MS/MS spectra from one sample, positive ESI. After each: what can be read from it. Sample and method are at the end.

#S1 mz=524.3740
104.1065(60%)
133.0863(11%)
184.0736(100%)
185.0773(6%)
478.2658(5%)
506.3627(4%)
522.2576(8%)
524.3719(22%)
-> Level 3: LPC 18:0 | C26H54NO7P | [M+H]+. Observed at 25.7 min.
Fragment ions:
- 104.1065 = C5H14NO+
- 184.0736 = C5H15NO4P+
- 506.3627 = C26H53NO6P+ (loss of H2O)
- 524.3719 = precursor

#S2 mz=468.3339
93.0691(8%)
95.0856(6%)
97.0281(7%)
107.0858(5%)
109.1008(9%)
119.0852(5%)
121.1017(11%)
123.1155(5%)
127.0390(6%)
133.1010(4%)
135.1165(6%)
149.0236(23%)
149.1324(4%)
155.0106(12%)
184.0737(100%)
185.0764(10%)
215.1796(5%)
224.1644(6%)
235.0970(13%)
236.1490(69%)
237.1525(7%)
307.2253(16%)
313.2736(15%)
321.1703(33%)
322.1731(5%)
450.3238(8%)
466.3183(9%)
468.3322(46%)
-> lyso-DGTS or lyso-DGTA betaine lipid; LDGTS 16:3; C26H45NO6; [M+H]+. Observed at 22.3 min.
Fragment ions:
- 93.0691 = C7H9+
- 95.0856 = C7H11+
- 97.0281 = C5H5O2+
- 107.0858 = C8H11+
- 109.1008 = C8H13+
- 119.0852 = C9H11+
- 121.1017 = C9H13+
- 127.0390 = C6H7O3+
- 133.1010 = C10H13+
- 135.1165 = C10H15+
- 149.0236 = C8H5O3+
- 149.1324 = C11H17+
- 215.1796 = C16H23+
- 224.1644 = C13H22NO2+
- 235.0970 = C13H15O4+
- 236.1490 = C10H22NO5+
- 307.2253 = C19H31O3+ (loss of C7H15NO3)
- 313.2736 = C19H37O3+ (loss of C7H9NO3)
- 450.3238 = C26H44NO5+ (loss of H2O)
- 468.3322 = precursor

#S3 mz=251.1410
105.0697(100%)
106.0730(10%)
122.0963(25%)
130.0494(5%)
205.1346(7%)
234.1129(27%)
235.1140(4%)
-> Likely formula C13H18N2O3 ([M+H]+, ion C13H19N2O3+). Likely class: Carboxylic acids and derivatives. (p = 0.98). Observed at 8.4 min.
Ranked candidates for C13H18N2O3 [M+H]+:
- 2-amino-5-oxo-5-(2-phenylethylamino)pentanoic acid, NC(CCC(=O)NCCc1ccccc1)C(=O)O (in silico): 23%
- other: 77%
Fragment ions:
- 105.0697 = C8H9+ (loss of C5H10N2O3)
- 122.0963 = C8H12N+ (loss of C5H7NO3)
- 130.0494 = C5H8NO3+ (loss of C8H11N)
- 205.1346 = C12H17N2O+ (loss of CH2O2)
- 234.1129 = C13H16NO3+ (loss of NH3)

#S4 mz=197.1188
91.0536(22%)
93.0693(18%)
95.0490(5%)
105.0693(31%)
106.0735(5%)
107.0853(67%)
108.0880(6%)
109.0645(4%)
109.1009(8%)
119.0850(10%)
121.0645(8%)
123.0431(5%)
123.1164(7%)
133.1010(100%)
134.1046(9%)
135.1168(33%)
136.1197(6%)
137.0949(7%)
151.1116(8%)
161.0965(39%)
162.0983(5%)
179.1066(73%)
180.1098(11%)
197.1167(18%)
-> [M+H]+ of Loliolide (C11H16O3); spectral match. CC1(C)CC(O)CC2(C)OC(=O)C=C12. Class: Benzofurans. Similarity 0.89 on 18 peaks. Observed at 11.7 min.
Fragment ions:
- 91.0536 = C7H7+ (loss of C4H10O3)
- 93.0693 = C7H9+ (loss of C4H8O3)
- 95.0490 = C6H7O+ (loss of C5H10O2)
- 105.0693 = C8H9+ (loss of C3H8O3)
- 107.0853 = C8H11+ (loss of C3H6O3)
- 109.0645 = C7H9O+ (loss of C4H8O2)
- 109.1009 = C8H13+ (loss of C3H4O3)
- 119.0850 = C9H11+ (loss of C2H6O3)
- 121.0645 = C8H9O+ (loss of C3H8O2)
- 123.0431 = C7H7O2+ (loss of C4H10O)
- 123.1164 = C9H15+ (loss of C2H2O3)
- 133.1010 = C10H13+ (loss of CH2O2 + H2O)
- 135.1168 = C10H15+ (loss of CH2O3)
- 151.1116 = C10H15O+ (loss of CH2O2)
- 161.0965 = C11H13O+ (loss of 2 H2O)
- 179.1066 = C11H15O2+ (loss of H2O)
- 197.1167 = precursor

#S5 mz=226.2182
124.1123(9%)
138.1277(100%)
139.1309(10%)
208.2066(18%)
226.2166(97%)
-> Composition C14H28NO+; not identified further. (p = 1.00). Observed at 10.6 min.
Fragment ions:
- 124.1123 = C8H14N+ (loss of C6H14O)
- 138.1277 = C9H16N+ (loss of C5H12O)
- 208.2066 = C14H26N+ (loss of H2O)
- 226.2166 = precursor

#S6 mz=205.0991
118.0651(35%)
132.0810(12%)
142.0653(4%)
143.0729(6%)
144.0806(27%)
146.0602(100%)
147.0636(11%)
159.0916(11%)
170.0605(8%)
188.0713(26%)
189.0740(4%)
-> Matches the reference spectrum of Tryptophan. Formula C11H12N2O2, ion [M+H]+, structure NC(Cc1c[nH]c2ccccc12)C(=O)O. No standard was run, so an isomer is possible. (Organoheterocyclic compounds > Indoles and derivatives). Observed at 5.1 min.
Fragment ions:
- 118.0651 = C8H8N+ (*c1c[nH]c2ccccc12)
- 132.0810 = C9H10N+ (*Cc1c[nH]c2ccccc12)
- 142.0653 = C10H8N+ (loss of CH5NO2)
- 144.0806 = C10H10N+ (loss of CH3NO2)
- 146.0602 = C9H8NO+ (loss of C2H5NO)
- 159.0916 = C10H11N2+ tryptophan immonium
- 170.0605 = C11H8NO+ (loss of H2O + NH3)
- 188.0713 = C11H10NO2+ (loss of NH3)

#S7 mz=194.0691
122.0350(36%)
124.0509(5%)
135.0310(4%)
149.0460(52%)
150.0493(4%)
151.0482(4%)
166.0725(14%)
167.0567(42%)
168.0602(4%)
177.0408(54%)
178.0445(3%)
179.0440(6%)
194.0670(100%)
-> Likely formula C7H7N5O2 ([M+H]+, ion C7H8N5O2+). Likely class: Pteridines and derivatives. (p = 0.97). Observed at 5.2 min.
Ranked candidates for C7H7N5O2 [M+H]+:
- 6-(hydroxymethyl)-2-imino-1H-pteridin-4-ol, N=c1nc(O)c2nc(CO)cnc2[nH]1: 30%
- 2-amino-3-methyl-5H-pteridine-4,6-dione, Cn1c(N)nc2ncc(=O)[nH]c2c1=O: 8%
- 2-amino-7-methyl-3,5-dihydropteridine-4,6-dione, Cc1nc2[nH]c(=N)nc(O)c2[nH]c1=O: 5%
- 2-amino-3-methyl-8H-pteridine-4,7-dione, Cn1c(N)nc2[nH]c(=O)cnc2c1=O: 3%
- other: 54%
Fragment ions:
- 122.0350 = C5H4N3O+ (loss of C2H4N2O)
- 124.0509 = C5H6N3O+ (loss of C2H2N2O)
- 135.0310 = C5H3N4O+ (loss of C2H5NO)
- 149.0460 = C6H5N4O+ (loss of CH3NO)
- 166.0725 = C6H8N5O+ (loss of CO)
- 167.0567 = C6H7N4O2+ (loss of HCN)
- 177.0408 = C7H5N4O2+ (loss of NH3)
- 194.0670 = precursor

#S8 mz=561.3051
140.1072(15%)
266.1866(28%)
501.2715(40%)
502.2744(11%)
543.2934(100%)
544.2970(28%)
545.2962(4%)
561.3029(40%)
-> Likely formula C27H40N6O7 ([M+H]+, ion C27H41N6O7+). Likely class: Carboxylic acids and derivatives. (p = 0.97). Observed at 7.6 min.
Fragment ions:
- 140.1072 = C8H14NO+
- 266.1866 = C14H24N3O2+
- 501.2715 = C26H37N4O6+ (loss of CH4N2O)
- 543.2934 = C27H39N6O6+ (loss of H2O)
- 561.3029 = precursor

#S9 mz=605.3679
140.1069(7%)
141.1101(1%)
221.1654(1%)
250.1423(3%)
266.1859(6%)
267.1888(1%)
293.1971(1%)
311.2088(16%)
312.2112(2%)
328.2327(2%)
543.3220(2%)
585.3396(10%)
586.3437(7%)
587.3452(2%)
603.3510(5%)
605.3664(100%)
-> Likely formula C30H48N6O7 ([M+H]+, ion C30H49N6O7+). Likely class: Carboxylic acids and derivatives. (p = 0.97). Observed at 9.5 min.
Ranked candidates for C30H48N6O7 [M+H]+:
- Aeruginosin 298A, CC(C)CC(NC(=O)C(O)Cc1ccc(O)cc1)C(=O)N1C(C(=O)NC(CO)CCCNC(=N)N)CC2CCC(O)CC21: 45%
- Aeruginosin BH604, CCC(C)C(NC(=O)C(O)Cc1ccc(O)cc1)C(=O)N1C(C(=O)NC(CO)CCCN=C(N)N)CC2CCC(O)CC21: 18%
- other: 37%
Fragment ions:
- 140.1069 = C8H14NO+
- 221.1654 = C13H21N2O+
- 266.1859 = C14H24N3O2+
- 311.2088 = C15H27N4O3+
- 328.2327 = C15H30N5O3+
- 605.3664 = precursor

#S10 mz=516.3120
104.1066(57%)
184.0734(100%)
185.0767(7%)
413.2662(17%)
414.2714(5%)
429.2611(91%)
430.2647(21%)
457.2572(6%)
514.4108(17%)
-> Level 3: LPC 18:4 | C26H46NO7P | [M+H]+. Observed at 23.2 min.
Fragment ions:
- 104.1066 = C5H14NO+
- 184.0734 = C5H15NO4P+
- 413.2662 = C19H42O7P+ (loss of C7H5N)

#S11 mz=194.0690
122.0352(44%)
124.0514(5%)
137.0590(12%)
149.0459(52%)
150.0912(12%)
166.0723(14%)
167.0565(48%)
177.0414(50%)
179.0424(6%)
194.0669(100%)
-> Likely formula C7H7N5O2 ([M+H]+, ion C7H8N5O2+). Likely class: Pteridines and derivatives. (p = 0.97). Observed at 5.1 min.
Ranked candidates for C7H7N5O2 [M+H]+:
- 6-(hydroxymethyl)-2-imino-1H-pteridin-4-ol, N=c1nc(O)c2nc(CO)cnc2[nH]1: 30%
- 2-amino-3-methyl-5H-pteridine-4,6-dione, Cn1c(N)nc2ncc(=O)[nH]c2c1=O: 8%
- 2-amino-7-methyl-3,5-dihydropteridine-4,6-dione, Cc1nc2[nH]c(=N)nc(O)c2[nH]c1=O: 5%
- 2-amino-3-methyl-8H-pteridine-4,7-dione, Cn1c(N)nc2[nH]c(=O)cnc2c1=O: 3%
- other: 54%
Fragment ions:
- 122.0352 = C5H4N3O+ (loss of C2H4N2O)
- 124.0514 = C5H6N3O+ (loss of C2H2N2O)
- 137.0590 = C6H7N3O+•
- 149.0459 = C6H5N4O+ (loss of CH3NO)
- 166.0723 = C6H8N5O+ (loss of CO)
- 167.0565 = C6H7N4O2+ (loss of HCN)
- 177.0414 = C7H5N4O2+ (loss of NH3)
- 194.0669 = precursor

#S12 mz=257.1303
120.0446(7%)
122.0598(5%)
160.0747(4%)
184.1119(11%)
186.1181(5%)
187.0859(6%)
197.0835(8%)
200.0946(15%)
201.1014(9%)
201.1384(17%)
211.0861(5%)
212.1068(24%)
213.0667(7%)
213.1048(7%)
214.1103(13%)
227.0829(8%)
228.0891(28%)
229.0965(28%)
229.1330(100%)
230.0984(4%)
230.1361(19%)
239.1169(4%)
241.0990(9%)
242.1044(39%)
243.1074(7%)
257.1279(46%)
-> Composition C15H17N2O2+; not identified further. (p = 1.00). Observed at 17.2 min.
Fragment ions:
- 120.0446 = C7H6NO+ (loss of C8H11NO)
- 122.0598 = C7H8NO+ (loss of C8H9NO)
- 184.1119 = C13H14N+ (loss of C2H3NO2)
- 187.0859 = C11H11N2O+ (loss of C4H6O)
- 200.0946 = C12H12N2O+•
- 201.1014 = C12H13N2O+ (loss of C3H4O)
- 201.1384 = C13H17N2+ (loss of C2O2)
- 211.0861 = C13H11N2O+ (loss of C2H6O)
- 212.1068 = C14H14NO+ (loss of CH3NO)
- 213.0667 = C12H9N2O2+ (loss of C3H8)
- 214.1103 = C13H14N2O+•
- 228.0891 = C13H12N2O2+•
- 229.0965 = C13H13N2O2+ (loss of C2H4)
- 229.1330 = C14H17N2O+ (loss of CO)
- 239.1169 = C15H15N2O+ (loss of H2O)
- 242.1044 = C14H14N2O2+•
- 257.1279 = precursor

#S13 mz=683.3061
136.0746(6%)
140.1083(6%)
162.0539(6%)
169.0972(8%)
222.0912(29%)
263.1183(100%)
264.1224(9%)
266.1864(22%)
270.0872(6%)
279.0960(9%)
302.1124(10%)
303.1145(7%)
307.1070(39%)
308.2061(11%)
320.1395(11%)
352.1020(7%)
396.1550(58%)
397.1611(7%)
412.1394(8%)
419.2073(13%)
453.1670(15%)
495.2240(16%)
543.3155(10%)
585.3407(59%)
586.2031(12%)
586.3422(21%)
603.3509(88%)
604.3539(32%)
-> No confident match or formula. Observed at 12.2 min.

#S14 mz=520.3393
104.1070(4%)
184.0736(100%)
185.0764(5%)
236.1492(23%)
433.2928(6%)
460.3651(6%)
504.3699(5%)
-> [M+H]+ of LPC 18:2, C26H50NO7P (rule-based lipid annotation). Observed at 24.1 min.
Fragment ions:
- 104.1070 = C5H14NO+
- 184.0736 = C5H15NO4P+

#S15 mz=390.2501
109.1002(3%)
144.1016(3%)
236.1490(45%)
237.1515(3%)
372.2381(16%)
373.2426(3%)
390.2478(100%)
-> Formula C19H35NO7 ([M+H]+), rings plus double bonds: 3. No structure assigned. Observed at 12.3 min.
Fragment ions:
- 109.1002 = C8H13+
- 144.1016 = C7H14NO2+
- 236.1490 = C10H22NO5+ (loss of C9H14O2)
- 372.2381 = C19H34NO6+ (loss of H2O)
- 390.2478 = precursor

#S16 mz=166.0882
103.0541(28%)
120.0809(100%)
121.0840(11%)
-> Phenylalanine, NC(Cc1ccccc1)C(=O)O; C9H11NO2, [M+H]+. No standard was run. Likely class: Carboxylic acids and derivatives. (p = 0.94). Observed at 3.9 min.
Ranked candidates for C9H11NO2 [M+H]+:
- Phenylalanine, NC(Cc1ccccc1)C(=O)O: 94%
- other: 6%
Fragment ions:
- 103.0541 = C8H7+ (loss of CH5NO2)
- 120.0809 = C8H10N+ phenylalanine immonium

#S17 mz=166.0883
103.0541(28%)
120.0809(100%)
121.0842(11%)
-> Phenylalanine, NC(Cc1ccccc1)C(=O)O; C9H11NO2, [M+H]+. No standard was run. Likely class: Carboxylic acids and derivatives. (p = 0.94). Observed at 3.3 min.
Ranked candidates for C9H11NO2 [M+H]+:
- Phenylalanine, NC(Cc1ccccc1)C(=O)O: 94%
- other: 6%
Fragment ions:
- 103.0541 = C8H7+ (loss of CH5NO2)
- 120.0809 = C8H10N+ phenylalanine immonium

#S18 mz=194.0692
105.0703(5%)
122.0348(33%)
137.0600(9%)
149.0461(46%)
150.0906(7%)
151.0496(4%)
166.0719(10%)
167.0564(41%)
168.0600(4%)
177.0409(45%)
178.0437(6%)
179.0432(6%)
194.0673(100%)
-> Likely formula C7H7N5O2 ([M+H]+, ion C7H8N5O2+). Likely class: Pteridines and derivatives. (p = 0.96). Observed at 4.9 min.
Ranked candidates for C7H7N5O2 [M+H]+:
- 6-(hydroxymethyl)-2-imino-1H-pteridin-4-ol, N=c1nc(O)c2nc(CO)cnc2[nH]1: 30%
- 2-amino-3-methyl-5H-pteridine-4,6-dione, Cn1c(N)nc2ncc(=O)[nH]c2c1=O: 8%
- 2-amino-7-methyl-3,5-dihydropteridine-4,6-dione, Cc1nc2[nH]c(=N)nc(O)c2[nH]c1=O: 5%
- 2-amino-3-methyl-8H-pteridine-4,7-dione, Cn1c(N)nc2[nH]c(=O)cnc2c1=O: 3%
- other: 54%
Fragment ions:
- 122.0348 = C5H4N3O+ (loss of C2H4N2O)
- 149.0461 = C6H5N4O+ (loss of CH3NO)
- 166.0719 = C6H8N5O+ (loss of CO)
- 167.0564 = C6H7N4O2+ (loss of HCN)
- 177.0409 = C7H5N4O2+ (loss of NH3)
- 194.0673 = precursor

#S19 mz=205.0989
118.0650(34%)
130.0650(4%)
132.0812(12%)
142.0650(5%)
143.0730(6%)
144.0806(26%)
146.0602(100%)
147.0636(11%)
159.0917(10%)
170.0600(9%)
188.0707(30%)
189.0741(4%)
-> C11H12N2O2, seen as [M+H]+. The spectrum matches Tryptophan, NC(Cc1c[nH]c2ccccc12)C(=O)O (MSI level 2). Class: Organoheterocyclic compounds / Indoles and derivatives. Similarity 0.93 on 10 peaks. Observed at 5.2 min.
Fragment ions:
- 118.0650 = C8H8N+ (*c1c[nH]c2ccccc12)
- 130.0650 = C9H8N+ indolylmethyl (quinolinium)
- 132.0812 = C9H10N+ (*Cc1c[nH]c2ccccc12)
- 142.0650 = C10H8N+ (loss of CH5NO2)
- 144.0806 = C10H10N+ (loss of CH3NO2)
- 146.0602 = C9H8NO+ (loss of C2H5NO)
- 159.0917 = C10H11N2+ tryptophan immonium
- 170.0600 = C11H8NO+ (loss of H2O + NH3)
- 188.0707 = C11H10NO2+ (loss of NH3)

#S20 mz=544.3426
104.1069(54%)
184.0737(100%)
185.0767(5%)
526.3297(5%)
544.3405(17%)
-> LPC 20:4, C28H50NO7P, [M+H]+; lysophosphatidylcholine by its class-specific fragments. Observed at 24.2 min.
Fragment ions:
- 104.1069 = C5H14NO+
- 184.0737 = C5H15NO4P+
- 526.3297 = C28H49NO6P+ (loss of H2O)
- 544.3405 = precursor

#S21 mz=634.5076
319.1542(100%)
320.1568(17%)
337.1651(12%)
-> Likely formula C38H64O6 ([M+NH4]+, ion C38H68NO6+). Likely class: Benzene and substituted derivatives. (p = 0.91). Observed at 31.0 min.
Ranked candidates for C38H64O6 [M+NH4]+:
- CCCCCCCCCCOC(=O)c1ccc(C(=O)OCCCCCCCCC)cc1C(=O)OCCCCCCCCCC (in silico): 6%
- CC(C)CCCCCCCOC(=O)c1ccc(C(=O)OCCCCCCCC(C)C)c(C(=O)OCCCCCCC(C)C)c1 (in silico): 4%
- other: 90%
Fragment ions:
- 319.1542 = C18H23O5+
- 337.1651 = C18H25O6+

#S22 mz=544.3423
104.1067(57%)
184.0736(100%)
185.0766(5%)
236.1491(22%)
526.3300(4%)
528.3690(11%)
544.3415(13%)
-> [M+H]+ of LPC 20:4, C28H50NO7P (rule-based lipid annotation). Observed at 24.4 min.
Fragment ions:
- 104.1067 = C5H14NO+
- 184.0736 = C5H15NO4P+
- 526.3300 = C28H49NO6P+ (loss of H2O)
- 544.3415 = precursor

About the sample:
Source given for the study: freshwater phytoplankton environmental sample
MS platform: impact
Study design: Phytoplankton and cyanopeptide profiles were studied in three hypertrophic fishponds sampled monthly from April to September. Plankton-net biomass extracts were analysed by LC-MS/MS and GNPS molecular networking.
This injection: material: plankton net biomass from pond surface water; method: C18 reversed-phase, ESI positive, Bruker Impact HD QTOF; extract: 75% methanol in water; setting: eutrophic fishpond
Data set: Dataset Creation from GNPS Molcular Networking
